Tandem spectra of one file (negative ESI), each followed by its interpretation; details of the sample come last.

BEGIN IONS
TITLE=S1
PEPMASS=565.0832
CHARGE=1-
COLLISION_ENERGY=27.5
59.0125 227
111.0077 163
139.0027 271
151.0027 320
178.9984 288
255.0301 315
271.0244 481
273.0401 147 C14H9O6-
287.0201 231
299.0198 999
300.0241 158
316.0222 631 C15H8O8-•
317.0302 379 C15H9O8-
521.0937 855 C23H21O14- loss of CO2
END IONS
Ion C24H21O16-, likely [M-H]- of C24H22O16; structure open. Estimated probability 0.97.

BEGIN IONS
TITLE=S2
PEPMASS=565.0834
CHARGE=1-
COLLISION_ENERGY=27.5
109.9999 141
139.0027 182
151.0025 80
165.9900 156
178.9978 137
243.0299 91 C13H7O5-
270.0170 88
271.0246 471
287.0198 392
299.0194 231
316.0223 788 C15H8O8-•
317.0294 390
521.0933 999 C23H21O14- loss of CO2
522.0977 149
END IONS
Ion C24H21O16-, likely [M-H]- of C24H22O16; structure open. Likely class: Flavonoids. Estimated probability 0.99.
Possible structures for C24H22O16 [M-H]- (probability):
O=C(O)CC(=O)OCC1OC(Oc2c(-c3ccc(O)c(O)c3)oc3c(O)c(O)cc(O)c3c2=O)C(O)C(O)C1O (in silico) (5%)
O=C(O)CC(=O)OCC1OC(Oc2c(-c3ccc(O)c(O)c3)oc3cc(O)c(O)c(O)c3c2=O)C(O)C(O)C1O (in silico) (5%)
none of these (90%)

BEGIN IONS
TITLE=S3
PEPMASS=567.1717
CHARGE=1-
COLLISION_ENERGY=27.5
59.0125 28
71.0125 25
157.0650 42
159.0442 63
175.0757 158
181.0651 46
185.0236 24
199.0758 128 C13H11O2-
201.0551 71 C12H9O3-
225.0553 141 C14H9O3-
243.0660 999 C14H11O4-
244.0692 74
311.1037 37
405.1191 227 C20H21O9-
END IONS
Ion C26H31O14-, likely [M-H]- of C26H32O14; structure open. Estimated probability 1.00.
Possible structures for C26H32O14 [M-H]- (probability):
Mulberroside A, OCC1OC(Oc2cc(O)cc(C=Cc3ccc(OC4OC(CO)C(O)C(O)C4O)cc3O)c2)C(O)C(O)C1O (27%)
Piceatannol 3,4'-diglucoside, OCC1OC(Oc2cc(O)cc(C=Cc3ccc(OC4OC(CO)C(O)C(O)C4O)c(O)c3)c2)C(O)C(O)C1O (6%)
OCC1OC(Oc2cccc(C=Cc3cc(O)c(OC4OC(CO)C(O)C(O)C4O)cc3O)c2)C(O)C(O)C1O (3%)
none of these (64%)

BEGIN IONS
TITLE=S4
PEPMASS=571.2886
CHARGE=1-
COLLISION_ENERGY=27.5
70.0977 24
78.9578 838
96.9685 176
152.9949 773
153.9985 14
223.0006 19
241.0115 437 C6H10O8P-
242.0152 13
255.2327 999 C16H31O2-
256.2363 78
315.0490 101 C9H16O10P-
391.2253 76 C19H36O6P-
571.2888 986 C25H48O12P- precursor
END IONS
Fragments are those of a lysophosphatidylinositol. Mass fits LPI 16:0, C25H49O12P, as [M-H]-.

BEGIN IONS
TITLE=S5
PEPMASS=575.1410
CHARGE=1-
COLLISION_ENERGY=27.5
59.0125 177
71.0126 93
72.9918 115
85.0283 112
191.0555 536 C7H11O6-
229.0139 80
253.0513 58 C15H9O4-
281.0456 281 C16H9O5-
296.0693 124 C17H12O5-•
309.0411 56 C17H9O6-
311.0924 108 C18H15O5-
339.0878 91 C19H15O6-
383.0771 999 C20H15O8-
384.0807 121
END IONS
Composition C27H27O14-; not identified further. Estimated probability 1.00.

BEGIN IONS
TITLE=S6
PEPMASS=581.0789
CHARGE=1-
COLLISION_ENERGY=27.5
109.0285 86
139.0026 87
151.0028 164
154.9982 87
178.9978 309
243.0295 84 C13H7O5-
271.0246 149
287.0199 368
288.0258 97
315.0145 999
316.0182 104
332.0170 205 C15H8O9-•
389.1603 133
537.0885 347 C23H21O15- loss of CO2
END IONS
Ion C24H21O17-, likely [M-H]- of C24H22O17; structure open. Estimated probability 0.99.

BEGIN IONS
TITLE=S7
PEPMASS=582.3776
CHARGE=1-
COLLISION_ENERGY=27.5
59.0125 211
78.9578 220
152.9952 35 C3H6O5P-
168.0422 28
224.0688 90 C7H15NO5P-
242.0794 20 C7H17NO6P-
283.2642 999 C18H35O2-
284.2676 118
508.3407 526 C25H51NO7P- loss of C3H6O2
509.3439 77
END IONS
Lipid LPC 18:0 (C26H54NO7P, [M+CH3COO]-), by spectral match. The spectrum gives chain length, not branching or attachment site. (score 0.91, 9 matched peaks).

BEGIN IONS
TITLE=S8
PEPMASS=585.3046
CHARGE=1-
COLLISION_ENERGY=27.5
59.0125 9
78.9577 777
96.9684 159
150.9793 13
152.9949 674
223.0000 32
241.0115 378 C6H10O8P-
242.0143 15
259.0233 13
269.2484 832 C17H33O2-
270.2515 76
315.0487 103 C9H16O10P-
405.2411 63 C20H38O6P-
585.3043 999 C26H50O12P- precursor
END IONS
LPI 17:0, C26H51O12P, [M-H]-; lysophosphatidylinositol by its class-specific fragments. The spectrum gives chain length, not branching or attachment site.

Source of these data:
Source given for the study: Morus alba
Acquired on: Q Exactive
Study: Reference metabolome of Morus alba, several tissues, redundant spectra removed
